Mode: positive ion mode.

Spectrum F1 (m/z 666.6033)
[262.254;12 C18H32N+, 263.255;10, 264.268;4, 265.252;5 C18H33O+, 311.294;92 C20H39O2+, 339.287;10 C21H39O3+, 340.288;5, 341.303;6 C21H41O3+, 367.319;4 C23H43O3+, 368.331;3, 488.494;3, 585.574;7, 601.609;4, 603.466;6, 603.537;100 C39H71O4+ loss of C2H9NO, 603.588;56, 604.555;3, 605.284;3, 621.406;8, 621.548;26 C39H73O5+ loss of C2H7N, 621.597;13, 621.635;3, 631.559;19, 648.613;11, 649.559;4]
Call: Likely formula C41H76O5 ([M+NH4]+, ion C41H80NO5+). (p = 0.92). It comes off at 489 s.

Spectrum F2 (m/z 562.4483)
[88.113;1, 124.005;3 C2H6NO3S+, 165.091;1, 172.110;1, 252.271;1, 320.224;10 C16H34NO3S+, 334.241;30 C17H36NO3S+, 338.236;17 C16H36NO4S+, 352.252;46 C17H38NO4S+, 463.051;1, 465.379;1, 482.404;3 C29H56NO2S+ loss of C2H8O3, 521.124;2, 544.440;20 C31H62NO4S+ loss of H2O, 545.320;1, 545.455;1, 562.449;100 precursor]
Call: Likely formula C31H63NO5S ([M+H]+, ion C31H64NO5S+). Likely class: Fatty Acyls. (p = 0.96). It comes off at 257 s.
Possible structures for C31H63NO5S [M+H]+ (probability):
- 3-hydroxy-2-(tetradecanoylamino)heptadecane-1-sulfonic acid, CCCCCCCCCCCCCCC(O)C(CS(=O)(=O)O)NC(=O)CCCCCCCCCCCCC 0.25
- 3-hydroxy-2-(pentadecanoylamino)hexadecane-1-sulfonic acid, CCCCCCCCCCCCCCC(=O)NC(CS(=O)(=O)O)C(O)CCCCCCCCCCCCC 0.16
- not listed 0.59

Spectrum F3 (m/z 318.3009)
[247.238;2, 256.261;15, 265.251;3, 274.274;100 C16H36NO2+ loss of C2H4O, 283.266;3, 318.301;45 precursor]
Call: The ion is C18H40NO3+. (p = 1.00). It comes off at 68 s.

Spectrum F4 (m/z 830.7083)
[184.073;29, 264.267;4 C18H34N+, 282.281;4 C18H36NO+, 300.287;3, 337.275;6 C21H37O3+, 339.291;17 C21H39O3+, 365.306;9 C23H41O3+, 367.324;6, 496.271;3, 552.326;3, 608.395;3, 622.608;3, 629.548;42, 632.632;10 C42H82NO2+ loss of C6H14O7, 640.621;11 C40H82NO4+ loss of C8H14O5, 646.615;6, 647.502;9, 647.555;10, 650.642;50 C42H84NO3+ loss of C6H12O6, 664.457;6, 664.601;65, 668.656;100 C42H86NO4+ loss of C6H10O5, 689.579;6, 771.495;12, 787.565;15, 812.690;24, 823.664;4, 828.056;3]
Call: Likely formula C48H95NO9 ([M+H]+, ion C48H96NO9+). (p = 0.95). It comes off at 496 s.

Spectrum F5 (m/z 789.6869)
[184.073;100 C5H15NO4P+, 185.076;11, 579.536;71, 643.531;26, 694.544;25, 787.077;3, 787.137;2]
Call: Fragments are those of a sphingomyelin. Mass fits SM 40:0;O2, C45H93N2O6P, as [M+H]+. It comes off at 485 s.

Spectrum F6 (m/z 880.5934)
[125.000;2, 184.073;42 C5H15NO4P+, 185.076;9, 603.535;100 C39H71O4+, 704.576;7 C43H79NO4P+ loss of C2H8O9, 863.564;14 C45H84O13P+ loss of NH3, 880.591;14 precursor]
Call: The ion is C45H87NO13P+. Likely class: Glycerophospholipids. (p = 1.00). It comes off at 355 s.

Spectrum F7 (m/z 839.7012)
[184.073;51 C5H15NO4P+, 634.584;5, 641.588;100, 656.569;14, 656.620;3, 779.560;3, 780.559;28, 782.600;68]
Call: [M+H]+ of SM 44:3;O2, C49H95N2O6P (rule-based lipid annotation). It comes off at 479 s.

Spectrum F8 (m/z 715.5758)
[177.091;3 C11H13O2+, 184.073;47 C5H15NO4P+, 205.125;1, 373.307;1, 383.368;1, 411.356;1, 429.372;21, 489.392;21, 656.451;1, 715.574;100 precursor]
Call: SM 35:2;O2, C40H79N2O6P, [M+H]+; sphingomyelin by its class-specific fragments. It comes off at 346 s.

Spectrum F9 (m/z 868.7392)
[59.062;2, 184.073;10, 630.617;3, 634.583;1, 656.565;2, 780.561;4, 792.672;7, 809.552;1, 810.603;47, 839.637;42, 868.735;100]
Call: No confident match or formula. It comes off at 480 s.

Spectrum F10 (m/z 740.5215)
[313.274;9 C19H37O3+, 575.504;11 C37H67O4+ loss of C4H8NO4P, 599.503;100 C39H67O4+ loss of C2H8NO4P, 716.518;5, 740.523;76 precursor]
Call: The ion is C41H75NO8P+. (p = 0.91). It comes off at 387 s.

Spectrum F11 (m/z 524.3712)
[86.098;4, 125.000;7, 184.074;100 C5H15NO4P+, 184.961;4, 506.362;18 C26H53NO6P+ loss of H2O, 522.699;4, 524.371;68 precursor]
Call: [M+H]+ of LPC 18:0, C26H54NO7P; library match, given at the level the spectrum supports. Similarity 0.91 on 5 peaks. It comes off at 132 s.

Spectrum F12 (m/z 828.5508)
[184.073;17 C5H15NO4P+, 470.367;1, 551.493;1, 557.509;2, 645.474;1, 683.457;1, 689.562;6, 711.533;1, 740.545;11, 769.461;1, 769.496;1, 810.595;8, 825.897;1, 828.555;100 precursor]
Call: PC 40:9, C48H78NO8P, [M+H]+; phosphatidylcholine by its class-specific fragments. It comes off at 330 s.

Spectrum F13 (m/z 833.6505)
[125.000;1, 184.073;46, 185.077;1, 628.537;3 C35H76NNaO4P+, 650.517;1, 650.585;13, 752.526;3, 774.510;1, 774.577;19 C44H82NNaO6P+ loss of C3H9N, 793.655;3, 811.607;16, 811.670;29, 815.657;1, 830.970;1, 833.650;100 precursor]
Call: The ion is C47H91N2NaO6P+. Likely class: Sphingolipids. (p = 0.95). It comes off at 442 s.

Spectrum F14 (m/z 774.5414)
[184.073;100 C5H15NO4P+, 185.076;15, 186.076;6, 385.273;73, 390.276;36, 508.283;5 C27H43NO6P+, 627.529;3, 633.523;19, 760.584;7, 768.589;77, 772.107;3]
Call: The ion is C45H77NO7P+. (p = 0.99). It comes off at 403 s.

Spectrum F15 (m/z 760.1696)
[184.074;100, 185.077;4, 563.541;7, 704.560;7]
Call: Not annotated. It comes off at 436 s.

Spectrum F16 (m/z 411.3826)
[57.073;3, 67.056;8, 69.071;1, 74.098;6, 81.071;2, 88.111;1, 109.101;67 C8H13+, 127.112;18 C8H15O+, 149.021;2, 151.031;3, 152.030;2, 267.268;9 C18H35O+ loss of C8H16O2, 338.341;1, 393.372;23 C26H49O2+ loss of H2O, 394.292;2, 411.384;100 precursor]
Call: The ion is C26H51O3+. Likely class: Fatty Acyls. (p = 1.00). It comes off at 277 s.

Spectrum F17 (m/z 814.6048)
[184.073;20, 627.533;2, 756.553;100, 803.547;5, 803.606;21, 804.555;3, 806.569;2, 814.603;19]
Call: Unknown. It comes off at 352 s.

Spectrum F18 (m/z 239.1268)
[51.029;2, 53.042;4, 59.052;14, 77.041;2, 105.034;44 C7H5O+ loss of C6H14O3, 120.093;2, 123.044;4, 126.079;2, 163.075;100 C10H11O2+ loss of C3H8O2, 239.130;8 precursor]
Call: Likely formula C13H18O4 ([M+H]+, ion C13H19O4+). Likely class: Benzene and substituted derivatives. (p = 0.97). It comes off at 32 s.
Possible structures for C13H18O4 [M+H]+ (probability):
- 1-(2-hydroxypropoxy)propan-2-yl benzoate, CC(O)COCC(C)OC(=O)c1ccccc1 0.30
- 3-(3-hydroxypropoxy)propyl benzoate, O=C(OCCCOCCCO)c1ccccc1 0.12
- 2-(2-hydroxypropoxy)propyl benzoate, CC(O)COC(C)COC(=O)c1ccccc1 0.06
- 1-(1-hydroxypropan-2-yloxy)propan-2-yl benzoate, CC(CO)OCC(C)OC(=O)c1ccccc1 0.06
- 2-(1-hydroxypropan-2-yloxy)propyl benzoate, CC(CO)OC(C)COC(=O)c1ccccc1 0.03
- not listed 0.43

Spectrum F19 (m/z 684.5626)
[293.227;3 C22H29+, 295.242;2, 311.236;6 C22H31O+, 313.253;3 C22H33O+, 337.273;30 C21H37O3+, 339.288;64 C21H39O3+, 385.273;9 C25H37O3+, 387.289;4 C25H39O3+, 649.518;11 C43H69O4+ loss of H2O + NH3, 667.531;21 C43H71O5+ loss of NH3, 684.554;100 precursor]
Call: Likely formula C43H70O5 ([M+NH4]+, ion C43H74NO5+). Likely class: Glycerolipids. (p = 0.96). It comes off at 453 s.

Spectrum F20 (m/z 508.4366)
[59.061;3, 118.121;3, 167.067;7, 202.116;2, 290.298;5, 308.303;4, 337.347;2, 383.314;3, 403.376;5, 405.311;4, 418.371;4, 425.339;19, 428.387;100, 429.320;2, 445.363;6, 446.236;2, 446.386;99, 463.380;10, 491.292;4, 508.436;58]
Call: No confident match or formula. It comes off at 306 s.

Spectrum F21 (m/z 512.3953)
[155.070;6 C8H11O3+, 177.090;23 C11H13O2+, 322.347;18 C22H44N+ loss of C7H10O6, 323.330;8 C22H43O+ loss of C7H11NO5, 327.203;15, 333.315;8 C23H41O+ loss of C6H13NO5, 335.330;10 C23H43O+ loss of C6H11NO5, 340.360;9 C22H46NO+ loss of C7H8O5, 358.308;7, 361.312;5 C24H41O2+ loss of C5H13NO4, 363.325;6 C24H43O2+ loss of C5H11NO4, 379.357;34 C25H47O2+ loss of C4H7NO4, 381.336;8 C24H45O3+ loss of C5H9NO3, 389.342;10 C26H45O2+ loss of C3H9NO4, 392.290;7, 407.352;10 C26H47O3+ loss of C3H7NO3, 417.337;8 C27H45O3+ loss of C2H9NO3, 421.366;69 C27H49O3+ loss of C2H5NO3, 431.355;14 C28H47O3+ loss of CH7NO3, 433.370;6 C28H49O3+ loss of CH5NO3, 435.350;8 C27H47O4+ loss of C2H7NO2, 449.360;33 C28H49O4+ loss of CH5NO2, 467.374;45 C28H51O5+ loss of CH3NO, 476.350;6, 477.356;28 C29H49O5+ loss of H2O + NH3, 494.360;48, 495.367;42 C29H51O6+ loss of NH3, 512.396;100 precursor]
Call: The ion is C29H54NO6+. (p = 0.94). It comes off at 231 s.

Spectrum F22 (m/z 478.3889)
[88.076;5 C4H10NO+, 88.113;100 C5H14N+, 149.023;7 C8H5O3+, 279.161;2, 391.285;12 C24H39O4+ loss of C5H13N, 436.342;16 C26H46NO4+ loss of C3H6, 460.379;4 C29H50NO3+ loss of H2O, 478.388;53 precursor]
Call: Best ion formula, uncertain: C29H52NO4+. (p = 0.83). It comes off at 204 s.

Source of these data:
Source: Mus musculus
Study design: Mouse dams were fed control, Mediterranean or Western high-fat diets, with or without bisphenol A, before and during pregnancy and lactation. Offspring were weaned onto control diet and their plasma was profiled by untargeted LC-MS at 10 months. The study asks whether prenatal diet affects metabolic programming.
Preparation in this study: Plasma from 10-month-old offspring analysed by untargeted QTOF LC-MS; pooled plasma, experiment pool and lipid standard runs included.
Run details: treatment: maternal control diet plus BPA; material: plasma; time: 10 months
Data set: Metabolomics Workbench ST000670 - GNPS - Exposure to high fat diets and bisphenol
